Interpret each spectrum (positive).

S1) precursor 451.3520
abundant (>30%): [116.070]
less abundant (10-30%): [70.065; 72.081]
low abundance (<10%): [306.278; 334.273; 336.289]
Likely formula C26H46N2O4 ([M+H]+, ion C26H47N2O4+). Estimated probability 0.92. It comes off at 896 s.
Peak formulas, by exact mass: 336.289 C21H38NO2+; 334.273 C21H36NO2+; 116.070 C5H10NO2+; 72.081 C4H10N+; 70.065 C4H8N+

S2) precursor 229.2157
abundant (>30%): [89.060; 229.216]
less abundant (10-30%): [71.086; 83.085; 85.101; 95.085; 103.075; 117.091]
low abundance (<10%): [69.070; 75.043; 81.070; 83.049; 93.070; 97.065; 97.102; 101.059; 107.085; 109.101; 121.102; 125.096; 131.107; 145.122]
Likely formula C14H28O2 ([M+H]+, ion C14H29O2+). Estimated probability 1.00. It comes off at 913 s.
Peak formulas, by exact mass: 229.216 C14H29O2+ precursor; 145.122 C8H17O2+; 131.107 C7H15O2+; 125.096 C8H13O+; 121.102 C9H13+; 117.091 C6H13O2+; 109.101 C8H13+; 107.085 C8H11+; 103.075 C5H11O2+; 101.059 C5H9O2+; 97.102 C7H13+; 97.065 C6H9O+; 95.085 C7H11+; 93.070 C7H9+; 85.101 C6H13+; 83.085 C6H11+; 83.049 C5H7O+; 81.070 C6H9+; 75.043 C3H7O2+; 71.086 C5H11+; 69.070 C5H9+
Possible structures for C14H28O2 [M+H]+ (probability): Ethyl dodecanoate, CCCCCCCCCCCC(=O)OCC (8%); Myristic acid, CCCCCCCCCCCCCC(=O)O (7%); none of these (85%)

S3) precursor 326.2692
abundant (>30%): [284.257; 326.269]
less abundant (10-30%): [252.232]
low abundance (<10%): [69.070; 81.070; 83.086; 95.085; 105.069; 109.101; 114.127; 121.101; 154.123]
Composition C19H36NO3+; not identified further. Estimated probability 0.99. It comes off at 917 s.
Peak formulas, by exact mass: 326.269 C19H36NO3+ precursor; 284.257 C17H34NO2+; 252.232 C16H30NO+; 154.123 C9H16NO+; 121.101 C9H13+; 114.127 C7H16N+; 109.101 C8H13+; 105.069 C8H9+; 95.085 C7H11+; 83.086 C6H11+; 81.070 C6H9+; 69.070 C5H9+

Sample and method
Organism: Pseudoalteromonas
Instrument: impact II
Study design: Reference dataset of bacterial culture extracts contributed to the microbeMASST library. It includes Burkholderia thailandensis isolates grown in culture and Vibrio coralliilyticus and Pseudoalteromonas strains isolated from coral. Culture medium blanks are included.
Run details: material: bacterial culture from coral isolate; extract: fresh (wet) material
